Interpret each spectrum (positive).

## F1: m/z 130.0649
44.991 5 / 50.014 5 / 51.022 32 <C4H3+ (loss of C5H5N)> / 60.986 18 / 66.047 3 / 74.015 4 / 77.039 100 <C6H5+ (loss of C3H3N)> / 77.081 2 / 103.054 18 <C8H7+ (loss of HCN)> / 118.922 3
The ion is C9H8N+. It comes off at 3.4 min.

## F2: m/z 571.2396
130.065 36 <C9H8N+> / 132.080 3 / 159.091 16 <C10H11N2+> / 170.059 7 <C11H8NO+> / 192.065 3 / 194.081 100 <C10H12NO3+> / 222.076 52 <C11H12NO4+> / 251.102 7 <C12H15N2O4+> / 279.096 2 / 335.138 2
The ion is C28H35N4O9+. Class: Carboxylic acids and derivatives. It comes off at 4.1 min.

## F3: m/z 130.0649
43.983 1 / 51.022 1 / 55.934 3 / 60.986 1 / 77.038 42 <C6H5+ (loss of C3H3N)> / 88.983 1 / 102.045 2 / 103.054 47 <C8H7+ (loss of HCN)> / 128.050 7 / 130.065 100 <precursor>
The ion is C9H8N+. May be an in-source fragment. It comes off at 3.4 min.

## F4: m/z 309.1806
60.081 2 / 204.102 10 <C12H14NO2+ (loss of C4H11NO2)> / 250.108 86 <C13H16NO4+ (loss of C3H9N)> / 309.181 100 <precursor>
Likely formula C16H25N2O4 ([M]+, ion C16H25N2O4+). It comes off at 3.2 min.
Chance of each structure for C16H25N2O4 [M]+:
- 21% C[N+](C)(C)CC(O)CC(=O)NC(Cc1ccccc1)C(=O)O (in silico)
- 79% not listed

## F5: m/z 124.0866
42.033 100 <C2H4N+ (loss of C4H6N2)> / 53.038 16 <C4H5+ (loss of C2H5N3)> / 53.939 2 / 66.034 18 <C4H4N+ (loss of C2H6N2)> / 68.058 3 / 80.049 4 <C5H6N+ (loss of CH4N2)> / 83.060 59 <C4H7N2+ (loss of C2H3N)> / 107.058 10 / 124.087 83 <precursor>
The ion is C6H10N3+. It comes off at 4.2 min.

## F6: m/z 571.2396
100.077 3 / 130.065 35 <C9H8N+> / 132.080 10 <C9H10N+> / 159.091 12 <C10H11N2+> / 170.060 4 / 190.050 2 / 192.066 4 <C10H10NO3+> / 194.081 100 <C10H12NO3+> / 222.076 46 <C11H12NO4+> / 251.103 7 <C12H15N2O4+>
The ion is C28H35N4O9+. Class: Carboxylic acids and derivatives. It comes off at 4.1 min.

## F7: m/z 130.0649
44.963 1 / 44.990 2 / 55.934 2 / 77.039 33 <C6H5+ (loss of C3H3N)> / 78.034 1 / 82.066 2 / 102.046 3 / 103.054 39 <C8H7+ (loss of HCN)> / 128.049 10 / 130.066 100 <precursor>
The ion is C9H8N+. It comes off at 3.3 min.

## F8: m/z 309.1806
131.050 2 / 204.102 13 <C12H14NO2+ (loss of C4H11NO2)> / 250.107 100 <C13H16NO4+ (loss of C3H9N)> / 309.181 96 <precursor>
Likely formula C16H25N2O4 ([M]+, ion C16H25N2O4+). It comes off at 3.3 min.
Chance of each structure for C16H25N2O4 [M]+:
- 21% C[N+](C)(C)CC(O)CC(=O)NC(Cc1ccccc1)C(=O)O (in silico)
- 79% not listed

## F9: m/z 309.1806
60.080 11 <C3H10N+> / 79.053 3 / 102.091 7 <C5H12NO+> / 120.080 4 / 131.049 8 <C9H7O+ (loss of C7H18N2O3)> / 149.058 5 / 186.090 6 / 204.102 67 <C12H14NO2+ (loss of C4H11NO2)> / 250.107 100 <C13H16NO4+ (loss of C3H9N)> / 309.181 5 <precursor>
Likely formula C16H25N2O4 ([M]+, ion C16H25N2O4+). It comes off at 3.3 min.
Chance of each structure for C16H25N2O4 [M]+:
- 21% C[N+](C)(C)CC(O)CC(=O)NC(Cc1ccccc1)C(=O)O (in silico)
- 79% not listed

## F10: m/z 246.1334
85.028 21 <C4H5O2+ (loss of C7H15NO3)> / 135.080 12 <C9H11O+ (loss of C2H9NO4)> / 153.092 18 / 181.085 58 <C10H13O3+ (loss of CH7NO2)> / 182.117 31 <C10H16NO2+ (loss of CH2O2 + H2O)> / 199.096 39 <C10H15O4+ (loss of CH5NO)> / 210.112 50 <C11H16NO3+ (loss of 2 H2O)> / 211.097 14 <C11H15O4+ (loss of H2O + NH3)> / 228.123 53 <C11H18NO4+ (loss of H2O)> / 246.133 100 <precursor>
Likely formula C11H19NO5 ([M+H]+, ion C11H20NO5+). It comes off at 3.4 min.

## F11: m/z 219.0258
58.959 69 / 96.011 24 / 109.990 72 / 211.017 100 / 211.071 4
Unassigned. It comes off at 3.2 min.

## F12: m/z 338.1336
44.049 83 <C2H6N+> / 155.082 3 / 183.076 10 <C8H11N2O3+ (loss of C7H9NO3)> / 201.087 100 <C8H13N2O4+ (loss of C7H7NO2)> / 209.092 33 <C10H13N2O3+ (loss of C5H7NO3)> / 320.125 10 <C15H18N3O5+ (loss of H2O)> / 338.135 12 <precursor>
Likely formula C15H19N3O6 ([M+H]+, ion C15H20N3O6+). Class: Carboxylic acids and derivatives. It comes off at 3.7 min.

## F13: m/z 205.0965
46.065 7 / 74.022 8 / 117.071 25 <C9H9+ (loss of C2H4N2O2)> / 118.064 29 <C8H8N+ (*c1c[nH]c2ccccc12)> / 120.081 6 / 132.079 25 <C9H10N+ (*Cc1c[nH]c2ccccc12)> / 144.080 61 <C10H10N+ (loss of CH3NO2)> / 146.060 100 <C9H8NO+ (loss of C2H5NO)> / 149.905 13 / 159.090 15
Putatively Tryptophan (C11H12N2O2, [M+H]+): NC(Cc1c[nH]c2ccccc12)C(=O)O. Class: Indoles and derivatives. It comes off at 2.9 min.

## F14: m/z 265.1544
58.065 100 <C3H8N+> / 60.081 44 <C3H10N+> / 72.081 25 <C4H10N+ (loss of C10H11NO3)> / 91.054 44 <C7H7+ (loss of C7H14N2O3)> / 115.053 20 <C9H7+ (loss of C5H14N2O3)> / 117.056 23 <C8H7N+•> / 117.068 16 / 118.066 38 / 120.082 17 / 132.081 30 <C9H10N+ (loss of C5H11NO3)>
The ion is C14H21N2O3+. It comes off at 3.4 min.
Chance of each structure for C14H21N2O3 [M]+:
- 22% C[N+](C)(C)CC(=O)NC(Cc1ccccc1)C(=O)O (in silico)
- 78% not listed

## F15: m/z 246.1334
57.069 56 <C4H9+ (loss of C7H11NO5)> / 85.028 100 <C4H5O2+ (loss of C7H15NO3)> / 85.066 37 / 93.070 48 <C7H9+ (loss of C4H11NO5)> / 139.075 46 <C8H11O2+ (loss of C3H9NO3)> / 153.091 42 <C9H13O2+ (loss of C2H7NO3)> / 154.123 30 <C9H16NO+ (loss of C2H4O4)> / 165.090 49 <C10H13O2+ (loss of CH7NO3)> / 181.086 65 <C10H13O3+ (loss of CH7NO2)> / 182.117 31 <C10H16NO2+ (loss of CH2O2 + H2O)>
[M+H]+ of CAR 4:1;O, C11H19NO5 (rule-based lipid annotation). It comes off at 3.4 min.

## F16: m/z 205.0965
84.961 3 / 118.065 7 <C8H8N+ (loss of C3H5NO2)> / 132.079 10 <C9H10N+ (loss of C2H3NO2)> / 146.060 54 <C9H8NO+ (loss of C2H5NO)> / 154.975 22 / 159.090 5 / 170.060 17 <C11H8NO+ (loss of H2O + NH3)> / 187.004 8 / 188.070 100 <C11H10NO2+ (loss of NH3)> / 205.095 9 <precursor>
C11H12N2O2, seen as [M+H]+. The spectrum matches Tryptophan, NC(Cc1c[nH]c2ccccc12)C(=O)O (MSI level 2). Ambiguous: O=C(O)CNCc1c[nH]c2ccccc12 fits too. Compound class: Organoheterocyclic compounds > Indoles and derivatives. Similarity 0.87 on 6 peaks. It comes off at 2.9 min.

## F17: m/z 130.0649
44.963 2 / 51.023 60 <C4H3+ (loss of C5H5N)> / 55.934 5 / 56.964 2 / 60.986 21 / 77.039 100 <C6H5+ (loss of C3H3N)> / 77.075 2 / 103.055 9 <C8H7+ (loss of HCN)>
The ion is C9H8N+. It comes off at 3.5 min.

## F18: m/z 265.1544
58.065 100 <C3H8N+> / 59.073 72 / 60.081 47 <C3H10N+> / 91.054 40 <C7H7+ (loss of C7H14N2O3)> / 103.055 20 <C8H7+ (loss of C6H14N2O3)> / 115.054 48 <C9H7+ (loss of C5H14N2O3)> / 117.070 42 <C9H9+ (loss of C5H12N2O3)> / 118.065 73 <C8H8N+ (loss of C6H13NO3)> / 130.065 16 <C9H8N+ (loss of C5H13NO3)> / 132.080 36 <C9H10N+ (loss of C5H11NO3)>
The ion is C14H21N2O3+. It comes off at 3.3 min.
Chance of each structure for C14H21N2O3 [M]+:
- 22% C[N+](C)(C)CC(=O)NC(Cc1ccccc1)C(=O)O (in silico)
- 78% not listed

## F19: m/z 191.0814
45.033 14 <C2H5O+ (loss of C8H6N2O)> / 54.033 100 <C3H4N+ (loss of C7H7NO2)> / 55.017 22 <C3H3O+ (loss of C7H8N2O)> / 65.038 96 <C5H5+ (loss of C5H6N2O2)> / 77.038 55 <C6H5+ (loss of C4H6N2O2)> / 92.049 63 <C6H6N+ (loss of C4H5NO2)> / 102.034 34 <C7H4N+ (loss of C3H7NO2)> / 120.045 11 <C7H6NO+ (loss of C3H5NO)> / 130.028 10 / 155.060 10 <C10H7N2+ (loss of 2 H2O)>
[M+H]+ of C10H10N2O2. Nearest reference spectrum 2-[(1S)-1-hydroxyethyl]-1H-quinazolin-4-one, c1ccc2[nH]c(C(C)O)nc(=O)c2c1; the fit is partial, so an isomer is as likely. It comes off at 4.0 min.

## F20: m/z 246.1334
57.070 62 <C4H9+ (loss of C7H11NO5)> / 85.029 82 <C4H5O2+ (loss of C7H15NO3)> / 85.064 63 <C5H9O+ (loss of C6H11NO4)> / 107.086 76 <C8H11+ (loss of C3H9NO5)> / 111.044 47 <C6H7O2+ (loss of C5H13NO3)> / 135.080 60 <C9H11O+ (loss of C2H9NO4)> / 139.076 39 <C8H11O2+ (loss of C3H9NO3)> / 181.086 48 <C10H13O3+ (loss of CH7NO2)> / 182.117 100 <C10H16NO2+ (loss of CH2O2 + H2O)> / 210.111 37 <C11H16NO3+ (loss of 2 H2O)>
Tentative composition C11H20NO5+. It comes off at 3.4 min.

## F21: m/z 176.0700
67.017 13 <C4H3O+ (loss of C6H7NO)> / 72.985 14 / 74.058 19 / 90.046 11 <C7H6+•> / 105.057 15 <C7H7N+•> / 117.057 43 <C8H7N+•> / 133.051 100 <C8H7NO+•> / 145.051 14 <C9H7NO+•> / 146.060 19 <C9H8NO+ (loss of CH2O)> / 161.047 18 <C9H7NO2+•>
Likely formula C10H9NO2 ([M+H]+, ion C10H10NO2+). It comes off at 2.9 min.

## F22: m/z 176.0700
77.038 52 <C6H5+ (loss of C4H5NO2)> / 78.045 43 <C6H6+•> / 89.038 100 <C7H5+ (loss of C3H5NO2)> / 90.047 34 <C7H6+•> / 104.048 55 <C7H6N+ (loss of C3H4O2)> / 105.058 36 <C7H7N+•> / 106.042 49 <C7H6O+•> / 117.057 86 <C8H7N+•> / 118.042 53 <C8H6O+•> / 132.044 37 <C8H6NO+ (loss of C2H4O)>
The ion is C10H10NO2+. It comes off at 2.9 min.

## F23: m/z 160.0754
41.038 2 / 115.053 4 / 117.057 60 <C8H7N+•> / 128.049 40 <C9H6N+ (loss of CH4O)> / 129.058 12 <C9H7N+•> / 130.065 3 / 132.081 4 / 144.044 7 <C9H6NO+ (loss of CH4)> / 145.052 100 <C9H7NO+•> / 160.076 60 <precursor>
The ion is C10H10NO+. It comes off at 4.2 min.

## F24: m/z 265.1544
55.054 7 <C4H7+> / 58.065 8 <C3H8N+> / 59.073 7 / 60.081 8 <C3H10N+> / 72.081 17 <C4H10N+ (loss of C10H11NO3)> / 118.065 13 <C8H8N+ (loss of C6H13NO3)> / 132.080 10 <C9H10N+ (loss of C5H11NO3)> / 162.092 8 / 219.149 100 <C13H19N2O+ (loss of CH2O2)> / 265.155 93 <precursor>
Tentative composition C14H21N2O3+. Class: Carboxylic acids and derivatives. It comes off at 3.4 min.
Chance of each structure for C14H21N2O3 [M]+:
- 22% C[N+](C)(C)CC(=O)NC(Cc1ccccc1)C(=O)O (in silico)
- 78% not listed

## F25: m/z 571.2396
130.065 32 <C9H8N+> / 132.080 5 <C9H10N+> / 159.091 15 <C10H11N2+> / 170.061 6 <C11H8NO+> / 194.081 100 <C10H12NO3+> / 222.076 43 <C11H12NO4+> / 385.160 2
The ion is C28H35N4O9+. Class: Carboxylic acids and derivatives. It comes off at 4.1 min.

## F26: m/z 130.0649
41.039 3 / 43.982 4 / 51.023 71 <C4H3+ (loss of C5H5N)> / 53.038 2 / 55.934 7 / 60.986 12 / 77.038 100 <C6H5+ (loss of C3H3N)> / 101.037 3 / 103.054 9 <C8H7+ (loss of HCN)> / 128.048 4
The ion is C9H8N+. It comes off at 3.0 min.

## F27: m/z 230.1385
55.054 13 <C4H7+ (loss of C7H13NO4)> / 67.054 12 <C5H7+ (loss of C6H13NO4)> / 74.059 33 <C3H8NO+ (loss of C8H12O3)> / 105.070 46 <C8H9+ (loss of C3H11NO4)> / 119.084 68 <C9H11+ (loss of C2H9NO4)> / 137.096 16 <C9H13O+ (loss of C2H7NO3)> / 147.081 24 <C10H11O+ (loss of CH9NO3)> / 155.107 8 <C9H15O2+ (loss of C2H5NO2)> / 165.091 100 <C10H13O2+ (loss of CH7NO2)> / 183.102 22 <C10H15O3+ (loss of CH5NO)>
The ion is C11H20NO4+. It comes off at 3.8 min.

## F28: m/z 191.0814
45.034 12 <C2H5O+ (loss of C8H6N2O)> / 54.033 92 <C3H4N+ (loss of C7H7NO2)> / 65.038 100 <C5H5+ (loss of C5H6N2O2)> / 77.038 61 <C6H5+ (loss of C4H6N2O2)> / 90.032 12 / 92.049 91 <C6H6N+ (loss of C4H5NO2)> / 102.034 36 <C7H4N+ (loss of C3H7NO2)> / 132.044 13 <C8H6NO+ (loss of C2H5NO)> / 155.060 15 <C10H7N2+ (loss of 2 H2O)> / 173.070 11 <C10H9N2O+ (loss of H2O)>
Tentative: 2-[(1S)-1-hydroxyethyl]-1H-quinazolin-4-one (C10H10N2O2, [M+H]+), CC(O)c1nc(=O)c2ccccc2[nH]1, or a close isomer. It comes off at 4.0 min.

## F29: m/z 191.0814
45.033 8 <C2H5O+ (loss of C8H6N2O)> / 54.034 100 <C3H4N+ (loss of C7H7NO2)> / 55.018 12 <C3H3O+ (loss of C7H8N2O)> / 65.039 80 <C5H5+ (loss of C5H6N2O2)> / 77.039 48 <C6H5+ (loss of C4H6N2O2)> / 92.050 67 <C6H6N+ (loss of C4H5NO2)> / 102.034 39 <C7H4N+ (loss of C3H7NO2)> / 120.044 13 <C7H6NO+ (loss of C3H5NO)> / 130.064 8 <C9H8N+ (loss of CH3NO2)> / 155.060 13 <C10H7N2+ (loss of 2 H2O)>
Formula C10H10N2O2, ion [M+H]+. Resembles 2-[(1S)-1-hydroxyethyl]-1H-quinazolin-4-one (OC(C)c1nc(=O)c2ccccc2[nH]1) but not peak for peak; possibly an isomer. It comes off at 3.9 min.

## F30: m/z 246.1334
67.055 90 <C5H7+ (loss of C6H13NO5)> / 69.069 46 <C5H9+ (loss of C6H11NO5)> / 99.081 82 <C6H11O+ (loss of C5H9NO4)> / 107.086 79 <C8H11+ (loss of C3H9NO5)> / 109.102 68 <C8H13+ (loss of C3H7NO5)> / 153.089 58 / 163.075 62 <C10H11O2+ (loss of CH9NO3)> / 164.108 56 / 165.091 54 <C10H13O2+ (loss of CH7NO3)> / 181.085 100 <C10H13O3+ (loss of CH7NO2)>
Likely formula C11H19NO5 ([M+H]+, ion C11H20NO5+). It comes off at 3.7 min.

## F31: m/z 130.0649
41.037 15 <C3H5+ (loss of C6H3N)> / 44.990 18 / 51.023 17 <C4H3+ (loss of C5H5N)> / 55.934 20 / 77.039 59 <C6H5+ (loss of C3H3N)> / 88.982 24 / 102.045 24 <C8H6+•> / 103.054 90 <C8H7+ (loss of HCN)> / 128.049 27 / 130.065 100 <precursor>
The ion is C9H8N+. It comes off at 3.5 min.

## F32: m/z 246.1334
69.069 11 <C5H9+ (loss of C6H11NO5)> / 107.086 15 <C8H11+ (loss of C3H9NO5)> / 130.050 16 <C5H8NO3+ (loss of C6H12O2)> / 141.017 14 / 181.085 36 <C10H13O3+ (loss of CH7NO2)> / 193.084 13 / 199.096 42 <C10H15O4+ (loss of CH5NO)> / 210.113 42 <C11H16NO3+ (loss of 2 H2O)> / 228.124 100 <C11H18NO4+ (loss of H2O)> / 246.134 83 <precursor>
Likely formula C11H19NO5 ([M+H]+, ion C11H20NO5+). It comes off at 3.7 min.

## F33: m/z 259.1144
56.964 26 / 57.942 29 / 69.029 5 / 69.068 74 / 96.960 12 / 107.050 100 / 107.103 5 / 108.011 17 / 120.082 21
Not annotated. It comes off at 3.6 min.

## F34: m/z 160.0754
77.038 3 / 90.046 9 / 101.038 14 <C8H5+ (loss of C2H5NO)> / 102.046 10 / 117.057 100 <C8H7N+•> / 128.049 31 <C9H6N+ (loss of CH4O)> / 129.057 36 <C9H7N+•> / 144.044 2 / 145.052 12 <C9H7NO+•> / 160.075 5 <precursor>
The ion is C10H10NO+. It comes off at 4.2 min.
Chance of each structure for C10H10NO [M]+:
- 10% 1-methoxyquinolin-1-ium, CO[n+]1cccc2ccccc21
- 90% not listed

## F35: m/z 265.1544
58.065 11 <C3H8N+> / 59.073 4 / 60.081 9 <C3H10N+> / 72.081 15 <C4H10N+ (loss of C10H11NO3)> / 117.069 4 <C9H9+ (loss of C5H12N2O3)> / 118.065 5 <C8H8N+ (loss of C6H13NO3)> / 120.080 3 / 132.080 10 <C9H10N+ (loss of C5H11NO3)> / 219.150 93 <C13H19N2O+ (loss of CH2O2)> / 265.155 100 <precursor>
Tentative composition C14H21N2O3+. It comes off at 3.4 min.
Chance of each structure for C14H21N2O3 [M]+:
- 22% C[N+](C)(C)CC(=O)NC(Cc1ccccc1)C(=O)O (in silico)
- 78% not listed

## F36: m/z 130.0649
44.990 4 / 53.039 1 / 55.956 2 / 60.986 4 / 77.039 23 <C6H5+ (loss of C3H3N)> / 88.982 4 / 102.045 4 / 103.054 43 <C8H7+ (loss of HCN)> / 128.048 4 / 130.065 100 <precursor>
The ion is C9H8N+. It comes off at 3.4 min.

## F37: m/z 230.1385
88.953 13 / 93.070 12 <C7H9+ (loss of C4H11NO4)> / 95.085 36 <C7H11+ (loss of C4H9NO4)> / 109.099 15 / 119.085 30 <C9H11+ (loss of C2H9NO4)> / 123.079 14 <C8H11O+ (loss of C3H9NO3)> / 137.096 33 <C9H13O+ (loss of C2H7NO3)> / 147.081 18 <C10H11O+ (loss of CH9NO3)> / 165.091 100 <C10H13O2+ (loss of CH7NO2)> / 230.138 13 <precursor>
The ion is C11H20NO4+. It comes off at 3.8 min.

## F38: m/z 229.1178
41.038 71 <C3H5+ (loss of C7H12N2O4)> / 44.049 59 <C2H6N+ (loss of C8H11NO4)> / 57.070 20 <C4H9+ (loss of C6H8N2O4)> / 69.070 64 <C5H9+ (loss of C5H8N2O4)> / 70.029 36 <C3H4NO+ (loss of C7H13NO3)> / 84.079 36 / 85.040 100 <C3H5N2O+ (loss of C7H12O3)> / 86.095 32 <C5H12N+ (loss of C5H5NO4)> / 113.105 29 / 120.078 20
Likely formula C10H16N2O4 ([M+H]+, ion C10H17N2O4+). Class: Carboxylic acids and derivatives. It comes off at 3.1 min.
Chance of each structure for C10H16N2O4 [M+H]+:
- 14% CC(C)CC1NC(=O)C(CC(=O)O)NC1=O
- 86% not listed

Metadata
Sample origin: Aspergillus section Flavi
MS platform: Agilent Quadrupole Time-of-Flight LC/MS
Preparation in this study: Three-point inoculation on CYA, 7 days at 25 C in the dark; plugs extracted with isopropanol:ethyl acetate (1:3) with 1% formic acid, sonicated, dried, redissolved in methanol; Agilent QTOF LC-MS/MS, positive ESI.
Material: agar culture plugs
Time: 7 days
Extract: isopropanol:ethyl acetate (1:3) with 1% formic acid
Medium: Czapek yeast agar (CYA)
Study: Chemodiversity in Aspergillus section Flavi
